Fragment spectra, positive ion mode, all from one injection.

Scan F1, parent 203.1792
* 81.070 [14] <C6H9+>
* 93.070 [12] <C7H9+>
* 95.085 [25] <C7H11+>
* 107.086 [25] <C8H11+ loss of C7H12>
* 109.101 [18] <C8H13+ loss of C7H10>
* 121.101 [18] <C9H13+ loss of C6H10>
* 126.055 [11]
* 133.101 [11] <C10H13+ loss of C5H10>
* 147.117 [29] <C11H15+ loss of C4H8>
* 203.180 [100] <C15H23+ precursor>
Composition C15H23+; not identified further. (p = 1.00). RT 300 s.

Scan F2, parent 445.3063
* 70.065 [14] <C4H8N+>
* 72.081 [25] <C4H10N+>
* 86.096 [100] <C5H12N+>
* 120.081 [8] <C8H10N+>
* 173.128 [12] <C8H17N2O2+>
* 187.144 [30] <C9H19N2O2+>
* 197.129 [10] <C10H17N2O2+>
* 201.124 [8] <C9H17N2O3+>
* 215.139 [23] <C10H19N2O3+>
* 231.170 [15] <C11H23N2O3+>
Ion C21H41N4O6+, likely [M+H]+ of C21H40N4O6; structure open. (p = 0.96). RT 157 s.

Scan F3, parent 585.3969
* 70.065 [24] <C4H8N+>
* 72.081 [54] <C4H10N+>
* 86.096 [100] <C5H12N+>
* 143.118 [18] <C7H15N2O+>
* 157.134 [45] <C8H17N2O+>
* 185.129 [38] <C9H17N2O2+>
* 242.150 [60] <C11H20N3O3+>
* 327.239 [25] <C16H31N4O3+>
* 341.219 [17] <C16H29N4O4+>
* 355.234 [20] <C17H31N4O4+>
Ion C28H53N6O7+, likely [M+H]+ of C28H52N6O7; structure open. (p = 0.98). RT 193 s.

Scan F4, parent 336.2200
* 57.070 [11] <C4H9+>
* 67.055 [12] <C5H7+>
* 71.086 [13] <C5H11+>
* 81.070 [18] <C6H9+>
* 93.070 [11] <C7H9+>
* 95.085 [22] <C7H11+>
* 109.101 [11] <C8H13+>
* 126.022 [100] <C2H8NO3S+>
* 139.075 [11] <C8H11O2+>
* 301.215 [10]
Ion C16H34NO4S+, likely [M+H]+ of C16H33NO4S; structure open. (p = 0.86). RT 307 s.
Structure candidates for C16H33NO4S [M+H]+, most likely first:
N-tetradecanoyl-taurine, CCCCCCCCCCCCCC(=O)NCCS(=O)(=O)O: 0.49
none of these: 0.51

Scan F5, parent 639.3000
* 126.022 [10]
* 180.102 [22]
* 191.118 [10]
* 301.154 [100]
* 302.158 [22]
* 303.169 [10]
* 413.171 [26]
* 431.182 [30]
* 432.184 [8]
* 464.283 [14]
No annotation. RT 257 s.

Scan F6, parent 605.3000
* 86.096 [28] <C5H12N+>
* 148.076 [31] <C9H10NO+>
* 166.086 [100] <C9H12NO2+>
* 180.102 [100] <C10H14NO2+>
* 289.154 [54] <C16H21N2O3+>
* 299.138 [69] <C17H19N2O3+>
* 301.154 [49] <C17H21N2O3+>
* 303.169 [42] <C17H23N2O3+>
* 305.149 [22] <C16H21N2O4+>
* 480.213 [52]
Ion C33H41N4O7+, likely [M+H]+ of C33H40N4O7; structure open. Likely class: Tetrapyrroles and derivatives. (p = 0.94). RT 230 s.

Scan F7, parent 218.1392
* 95.060 [83] <C5H7N2+>
* 110.071 [54] <C5H8N3+>
* 134.071 [55] <C7H8N3+ loss of C4H8N2>
* 136.087 [100] <C7H10N3+ loss of C4H6N2>
* 137.082 [79] <C6H9N4+ loss of C5H7N>
* 176.093 [78] <C8H10N5+ loss of C3H6>
* 177.113 [69]
* 178.109 [63] <C8H12N5+ loss of C3H4>
* 179.093 [73]
* 218.140 [61] <C11H16N5+ precursor>
Composition C11H16N5+; not identified further. (p = 0.95). RT 395 s.

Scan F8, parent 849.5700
* 86.096 [8]
* 157.101 [7] <C12H13+>
* 211.148 [9] <C16H19+>
* 335.236 [20] <C24H31O+>
* 353.247 [78] <C24H33O2+>
* 354.251 [22]
* 371.258 [100] <C24H35O3+>
* 372.261 [26]
* 389.268 [33] <C24H37O4+>
* 390.272 [9]
Composition C48H81O12+; not identified further. Likely class: Steroids and steroid derivatives. (p = 1.00). RT 207 s.
Structure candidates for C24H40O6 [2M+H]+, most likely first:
CC(CCC(=O)O)C1CCC2C3C(O)C(O)C4CC(O)CCC4(C)C3CC(O)C12C: 0.30
1beta-Hydroxycholic acid, CC(CCC(=O)O)C1CCC2C3C(O)CC4CC(O)CC(O)C4(C)C3CC(O)C12C: 0.07
2b-Hydroxycholate, CC(CCC(=O)O)C1CCC2C3C(O)CC4CC(O)C(O)CC4(C)C3CC(O)C12C: 0.06
CC(CCC(=O)O)C1CCC2C3C(O)CC4(O)CC(O)CCC4(C)C3CC(O)C12C: 0.04
none of these: 0.53

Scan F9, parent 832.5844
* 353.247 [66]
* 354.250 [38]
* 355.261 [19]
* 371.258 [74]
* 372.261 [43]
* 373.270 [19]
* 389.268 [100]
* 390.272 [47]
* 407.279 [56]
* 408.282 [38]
No annotation. RT 244 s.

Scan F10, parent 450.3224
* 81.070 [28] <C6H9+>
* 95.085 [11] <C7H11+>
* 99.080 [41] <C6H11O+>
* 107.085 [13] <C8H11+>
* 109.101 [11] <C8H13+>
* 159.117 [13] <C12H15+>
* 213.164 [12] <C16H21+>
* 355.263 [100] <C24H35O2+ loss of C2H9NO3>
* 356.266 [29]
* 373.273 [32] <C24H37O3+ loss of C2H7NO2>
Best ion formula, uncertain: C26H44NO5+. (p = 0.50). RT 228 s.

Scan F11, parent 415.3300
* 81.070 [20] <C6H9+>
* 95.085 [22] <C7H11+>
* 107.086 [18] <C8H11+>
* 119.086 [35] <C9H11+>
* 121.101 [18] <C9H13+>
* 135.117 [22] <C10H15+>
* 147.117 [24] <C11H15+>
* 161.132 [20] <C12H17+>
* 357.279 [100] <C24H37O2+ loss of C2H6N2>
* 358.282 [18]
Level 4: C26H42N2O2 | [M+H]+. RT 283 s.

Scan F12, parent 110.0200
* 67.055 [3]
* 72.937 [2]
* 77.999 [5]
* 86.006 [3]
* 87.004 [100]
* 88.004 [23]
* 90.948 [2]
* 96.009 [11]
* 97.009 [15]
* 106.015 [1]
Not annotated. RT 315 s.

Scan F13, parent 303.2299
* 81.070 [17] <C6H9+>
* 107.086 [17] <C8H11+>
* 123.080 [33] <C8H11O+>
* 131.086 [20] <C10H11+>
* 147.117 [30] <C11H15+>
* 149.096 [24] <C10H13O+>
* 180.102 [31]
* 239.179 [23] <C18H23+ loss of C2H8O2>
* 257.190 [100] <C18H25O+ loss of C2H6O>
* 258.193 [25]
Composition C20H31O2+; not identified further. (p = 1.00). RT 289 s.

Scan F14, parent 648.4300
* 71.086 [21] <C5H11+>
* 85.101 [12] <C6H13+>
* 87.044 [51] <C4H7O2+>
* 89.060 [18] <C4H9O2+>
* 103.039 [100] <C4H7O3+>
* 121.065 [12] <C8H9O+>
* 131.070 [15] <C6H11O3+>
* 247.205 [13] <C17H27O+>
* 291.231 [15] <C19H31O2+>
* 301.154 [20]
Composition C33H62NO11+; not identified further. (p = 1.00). RT 327 s.

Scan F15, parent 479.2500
* 70.065 [35] <C4H8N+>
* 72.081 [29] <C4H10N+>
* 86.096 [100] <C5H12N+>
* 120.081 [46] <C8H10N+>
* 126.022 [15]
* 136.076 [19] <C8H10NO+>
* 157.133 [37] <C8H17N2O+>
* 166.086 [18] <C9H12NO2+>
* 185.129 [20] <C9H17N2O2+>
* 277.118 [22] <C14H17N2O4+>
Ion C23H35N4O7+, likely [M+H]+ of C23H34N4O7; structure open. (p = 0.98). RT 159 s.

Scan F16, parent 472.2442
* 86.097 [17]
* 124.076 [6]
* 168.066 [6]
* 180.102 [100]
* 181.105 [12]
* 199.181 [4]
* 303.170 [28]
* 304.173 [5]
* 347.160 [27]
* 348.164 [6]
No confident match or formula. RT 196 s.

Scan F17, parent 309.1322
* 195.102 [37] <C11H15O3+>
* 197.081 [63] <C10H13O4+>
* 199.076 [50] <C13H11O2+>
* 217.086 [53] <C13H13O3+ loss of C3H8O3>
* 227.070 [25] <C14H11O3+ loss of C2H10O3>
* 231.101 [100] <C14H15O3+ loss of C2H6O3>
* 259.096 [59] <C15H15O4+ loss of CH6O2>
* 263.127 [43] <C15H19O4+ loss of CH2O2>
* 277.107 [24] <C15H17O5+ loss of CH4O>
* 291.122 [69] <C16H19O5+ loss of H2O>
Ion C16H21O6+, likely [M+H]+ of C16H20O6; structure open. Likely class: Prenol lipids. (p = 0.95). RT 236 s.
Structure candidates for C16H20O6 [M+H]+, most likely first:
COC1=C(OC)C(=O)C(CCC2(C)CCC(=O)O2)=C(C)C1=O: 0.30
COC1=C(OC)C(=O)C(CC=C(C)CCC(=O)O)=C(C)C1=O: 0.17
COCC12C(=O)C(OC)=CC(=O)C1CC=C(C)C2CC(=O)O: 0.09
C=CCC1=C(C(C)(C)CC(=O)O)C(=O)C(OC)=C(OC)C1=O: 0.04
none of these: 0.40

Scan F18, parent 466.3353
* 75.026 [100] <C3H7S+>
* 92.053 [33] <C3H10NS+>
* 104.107 [27]
* 184.073 [20]
* 215.179 [11] <C16H23+>
* 321.257 [11] <C24H33+>
* 339.268 [16] <C24H35O+>
* 430.314 [84] <C27H44NOS+ loss of 2 H2O>
* 431.317 [32]
* 448.324 [10]
Level 3: related to the [M+H]+ ion of Met-DCA, CSCCC(NC(=O)CCC(C)C1CCC2C3CCC4CC(O)CCC4(C)C3CC(O)C12C)C(=O)O, with -C2H2O2 (-58.0055 Da). 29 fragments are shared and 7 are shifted. So [M+H]+ of C27H47NO3S. Treat the relationship as a lead only. RT 307 s.

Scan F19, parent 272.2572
* 56.050 [10] <C3H6N+>
* 69.070 [13] <C5H9+>
* 81.070 [18] <C6H9+>
* 95.086 [16] <C7H11+>
* 107.086 [14] <C8H11+>
* 121.101 [11] <C9H13+>
* 224.237 [15] <C15H30N+ loss of CH4O2>
* 254.248 [100] <C16H32NO+ loss of H2O>
* 255.214 [16]
* 255.251 [21]
Best ion formula, uncertain: C16H34NO2+. (p = 0.89). RT 277 s.

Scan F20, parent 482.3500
* 95.085 [22] <C7H11+>
* 107.086 [17] <C8H11+>
* 126.022 [49]
* 159.117 [17] <C12H15+>
* 161.132 [18] <C12H17+>
* 253.195 [21] <C19H25+>
* 411.289 [100] <C27H39O3+ loss of H9NO3>
* 412.293 [38]
* 429.300 [76] <C27H41O4+ loss of 2 H2O + NH3>
* 430.303 [29]
Ion C27H48NO6+, likely [M+NH4]+ of C27H44O6; structure open. Likely class: Steroids and steroid derivatives. (p = 0.97). RT 279 s.

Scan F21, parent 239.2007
* 69.070 [72] <C5H9+>
* 81.070 [41] <C6H9+>
* 83.086 [86] <C6H11+>
* 95.085 [69] <C7H11+>
* 97.101 [82] <C7H13+>
* 109.101 [100] <C8H13+>
* 123.117 [87] <C9H15+>
* 179.179 [69] <C13H23+ loss of C2H4O2>
* 203.180 [89] <C15H23+ loss of 2 H2O>
* 221.190 [64] <C15H25O+ loss of H2O>
Composition C15H27O2+; not identified further. (p = 0.99). RT 324 s.

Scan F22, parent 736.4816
* 57.070 [12] <C4H9+>
* 71.086 [24] <C5H11+>
* 85.101 [14] <C6H13+>
* 87.044 [39] <C4H7O2+>
* 89.060 [24] <C4H9O2+>
* 103.039 [100] <C4H7O3+>
* 131.070 [12] <C6H11O3+>
* 133.086 [14] <C6H13O3+>
* 247.205 [11] <C17H27O+>
* 291.231 [15] <C19H31O2+>
Ion C37H70NO13+, likely [M+NH4]+ of C37H66O13; structure open. Likely class: Phenol ethers. (p = 0.98). RT 325 s.
Structure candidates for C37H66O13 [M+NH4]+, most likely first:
CCCCCCCCCc1ccc(OCCOCCOCCOCCOCCOCCOCCOCCOCCOCCOCC(=O)O)cc1: 0.45
CCC(C)CCC(CC)c1ccc(OCCOCCOCCOCCOCCOCCOCCOCCOCCOCCOCC(=O)O)cc1: 0.07
none of these: 0.48

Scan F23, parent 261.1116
* 81.070 [6] <C6H9+>
* 91.054 [11] <C7H7+>
* 119.049 [8] <C8H7O+>
* 123.044 [52] <C7H7O2+>
* 137.060 [62] <C8H9O2+>
* 138.065 [6]
* 139.076 [12] <C8H11O2+>
* 151.075 [100] <C9H11O2+>
* 152.079 [10]
* 261.112 [44] <C15H17O4+ precursor>
Ion C15H17O4+, likely [M+H]+ of C15H16O4; structure open. (p = 0.99). RT 212 s.
Structure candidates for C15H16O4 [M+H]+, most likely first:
4-[2-(3-hydroxy-5-methoxyphenyl)ethyl]benzene-1,2-diol, COc1cc(O)cc(CCc2ccc(O)c(O)c2)c1: 0.18
none of these: 0.82

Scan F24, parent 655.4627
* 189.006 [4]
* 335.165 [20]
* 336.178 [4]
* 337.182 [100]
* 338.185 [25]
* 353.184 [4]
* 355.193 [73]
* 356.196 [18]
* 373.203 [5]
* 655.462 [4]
Unassigned. RT 330 s.

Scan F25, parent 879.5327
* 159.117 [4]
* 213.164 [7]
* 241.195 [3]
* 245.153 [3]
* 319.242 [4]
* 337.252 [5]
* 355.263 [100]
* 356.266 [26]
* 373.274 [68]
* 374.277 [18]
No annotation. RT 228 s.

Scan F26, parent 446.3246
* 119.049 [6] <C8H7O+>
* 123.044 [7] <C7H7O2+>
* 136.076 [91] <C8H10NO+>
* 137.080 [8]
* 149.096 [100] <C10H13O+>
* 165.055 [61] <C9H9O3+>
* 165.091 [16] <C10H13O2+>
* 166.058 [7]
* 182.081 [84] <C9H12NO3+>
* 183.085 [9]
Lipid FA 18:1 amide of tyrosine (C27H43NO4, [M+H]+), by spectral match. The chain is known only by its carbons and double bonds. Belongs to N-acyl amide. RT 336 s.

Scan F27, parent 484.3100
* 81.070 [23] <C6H9+>
* 95.085 [27] <C7H11+>
* 107.086 [21] <C8H11+>
* 121.101 [22] <C9H13+>
* 123.117 [38] <C9H15+>
* 126.022 [100] <C2H8NO3S+>
* 141.127 [31]
* 341.284 [25] <C24H37O+>
* 466.299 [51]
* 467.306 [22]
Tentative: Taurolithocholic acid (C26H45NO5S, [M+H]+), S(=O)(=O)(O)CCNC(=O)CCC(C)C1CCC2C3CCC4CC(O)CCC4(C)C3CCC12C, or a close isomer. RT 283 s.

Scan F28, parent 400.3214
* 81.070 [80] <C6H9+>
* 95.085 [100] <C7H11+>
* 109.101 [69] <C8H13+>
* 121.101 [62] <C9H13+>
* 135.117 [92] <C10H15+>
* 137.046 [72]
* 149.096 [52] <C10H13O+>
* 149.132 [80] <C11H17+>
* 323.273 [69] <C24H35+ loss of C2H7NO2>
* 359.294 [74] <C24H39O2+ loss of C2H3N>
Best ion formula, uncertain: C26H42NO2+. (p = 0.58). RT 326 s.

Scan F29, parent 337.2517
* 81.070 [12] <C6H9+>
* 95.085 [13] <C7H11+>
* 209.133 [95] <C16H17+>
* 210.136 [18]
* 211.149 [12] <C16H19+>
* 223.148 [14] <C17H19+>
* 227.143 [54] <C16H19O+>
* 319.242 [73] <C24H31+ loss of H2O>
* 320.246 [23]
* 337.252 [100] <C24H33O+ precursor>
Best ion formula, uncertain: C24H33O+. (p = 0.84). RT 259 s.

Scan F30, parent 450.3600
* 58.066 [44] <C3H8N+>
* 76.076 [75] <C3H10NO+>
* 107.085 [18] <C8H11+>
* 159.117 [18] <C12H15+>
* 215.179 [19] <C16H23+>
* 339.268 [22] <C24H35O+>
* 397.310 [82] <C27H41O2+ loss of 2 H2O + NH3>
* 398.313 [29]
* 414.340 [100] <C27H44NO2+ loss of 2 H2O>
* 415.336 [45]
Composition C27H48NO4+; not identified further. Likely class: Steroids and steroid derivatives. (p = 1.00). RT 275 s.

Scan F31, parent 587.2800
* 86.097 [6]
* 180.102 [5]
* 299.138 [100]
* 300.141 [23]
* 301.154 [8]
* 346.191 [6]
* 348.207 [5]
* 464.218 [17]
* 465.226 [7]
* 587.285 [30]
No confident match or formula. RT 254 s.

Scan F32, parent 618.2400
* 70.065 [31] <C4H8N+>
* 72.081 [13] <C4H10N+>
* 86.097 [52] <C5H12N+>
* 120.081 [13] <C8H10N+>
* 148.004 [100]
* 395.256 [28]
* 396.259 [8]
* 484.249 [16]
* 502.260 [18]
* 520.271 [20] <C26H43NNaO6S+ loss of H2O4S>
Ion C26H45NNaO10S2+, likely [M+Na]+ of C26H45NO10S2; structure open. Likely class: Steroids and steroid derivatives. (p = 0.96). RT 190 s.
Structure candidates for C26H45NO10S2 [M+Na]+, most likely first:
CC(CCC(=O)NCCS(=O)(=O)O)C1CCC2C3C(OS(=O)(=O)O)CC4CC(O)CCC4(C)C3CC(O)C12C: 0.10
3-Sulfocholyltaurine, CC(CCC(=O)NCCS(=O)(=O)O)C1CCC2C3C(O)CC4CC(OS(=O)(=O)O)CCC4(C)C3CC(O)C12C: 0.09
CC(CCC(=O)NCCS(=O)(=O)O)C1CCC2C3C(OS(=O)(=O)O)C(O)C4CC(O)CCC4(C)C3CCC12C: 0.06
none of these: 0.75

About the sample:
Sample origin: Mus musculus
Mass spectrometer: Q Exactive
Sample metadata: method: RPLC positive mode Q Exactive; time: age 15.5 weeks; health: healthy; material: feces; medium: high-fat diet; genotype: Ldlr knockout; treatment: air (control)
Data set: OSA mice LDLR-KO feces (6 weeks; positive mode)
